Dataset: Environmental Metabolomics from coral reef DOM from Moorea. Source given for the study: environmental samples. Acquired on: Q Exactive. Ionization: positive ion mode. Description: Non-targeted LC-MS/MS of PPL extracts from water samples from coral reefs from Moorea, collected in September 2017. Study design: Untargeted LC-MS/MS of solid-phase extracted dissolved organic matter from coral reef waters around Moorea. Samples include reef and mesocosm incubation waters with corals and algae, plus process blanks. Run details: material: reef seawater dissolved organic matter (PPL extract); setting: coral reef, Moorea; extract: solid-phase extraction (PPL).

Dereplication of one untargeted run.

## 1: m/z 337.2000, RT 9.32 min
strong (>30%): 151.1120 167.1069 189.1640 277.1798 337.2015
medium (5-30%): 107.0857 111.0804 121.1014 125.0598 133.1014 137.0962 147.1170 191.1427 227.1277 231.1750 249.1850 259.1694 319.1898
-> Tentative composition C19H29O5+.
Peaks: 337.2015 C19H29O5+ (precursor); 319.1898 C19H27O4+; 277.1798 C17H25O3+; 259.1694 C17H23O2+; 249.1850 C16H25O2+; 231.1750 C16H23O+; 227.1277 C12H19O4+; 191.1427 C13H19O+; 189.1640 C14H21+; 167.1069 C10H15O2+; 151.1120 C10H15O+; 147.1170 C11H15+; 137.0962 C9H13O+; 133.1014 C10H13+; 125.0598 C7H9O2+; 121.1014 C9H13+; 111.0804 C7H11O+; 107.0857 C8H11+

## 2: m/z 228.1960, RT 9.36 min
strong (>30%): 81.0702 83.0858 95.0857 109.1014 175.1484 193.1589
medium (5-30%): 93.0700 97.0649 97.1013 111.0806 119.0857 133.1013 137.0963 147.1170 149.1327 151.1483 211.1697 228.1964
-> Composition C13H26NO2+; not identified further.
Peaks: 228.1964 C13H26NO2+ (precursor); 211.1697 C13H23O2+; 193.1589 C13H21O+; 175.1484 C13H19+; 151.1483 C11H19+; 149.1327 C11H17+; 147.1170 C11H15+; 133.1013 C10H13+; 119.0857 C9H11+; 111.0806 C7H11O+; 109.1014 C8H13+; 97.1013 C7H13+; 97.0649 C6H9O+; 95.0857 C7H11+; 93.0700 C7H9+; 83.0858 C6H11+; 81.0702 C6H9+

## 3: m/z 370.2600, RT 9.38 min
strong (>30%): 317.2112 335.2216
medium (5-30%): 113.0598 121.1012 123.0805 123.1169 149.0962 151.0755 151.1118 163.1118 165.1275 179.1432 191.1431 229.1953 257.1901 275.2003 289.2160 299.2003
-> Likely formula C20H32O5 ([M+NH4]+, ion C20H36NO5+).
Peaks: 335.2216 C20H31O4+; 317.2112 C20H29O3+; 299.2003 C20H27O2+; 289.2160 C19H29O2+; 275.2003 C18H27O2+; 257.1901 C18H25O+; 229.1953 C17H25+; 191.1431 C13H19O+; 179.1432 C12H19O+; 165.1275 C11H17O+; 163.1118 C11H15O+; 151.1118 C10H15O+; 151.0755 C9H11O2+; 149.0962 C10H13O+; 123.1169 C9H15+; 123.0805 C8H11O+; 121.1012 C9H13+; 113.0598 C6H9O2+

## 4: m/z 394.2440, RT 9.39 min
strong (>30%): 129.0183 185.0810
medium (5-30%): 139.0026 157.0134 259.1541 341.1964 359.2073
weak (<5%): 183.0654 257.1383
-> Likely formula C18H32O8 ([M+NH4]+, ion C18H36NO8+).
Peaks: 359.2073 C18H31O7+; 341.1964 C18H29O6+; 259.1541 C13H23O5+; 185.0810 C9H13O4+; 183.0654 C9H11O4+; 157.0134 C6H5O5+; 129.0183 C5H5O4+

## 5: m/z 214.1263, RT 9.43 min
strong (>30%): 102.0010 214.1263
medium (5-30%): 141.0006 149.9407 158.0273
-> Octhilinone, CCCCCCCCn1sccc1=O; C11H19NOS, [M+H]+. No standard was run.
Candidates for C11H19NOS [M+H]+, with the chance of each: Octhilinone, CCCCCCCCn1sccc1=O, p=0.97; other, p=0.03
Peaks: 214.1263 C11H20NOS+ (precursor); 102.0010 C3H4NOS+
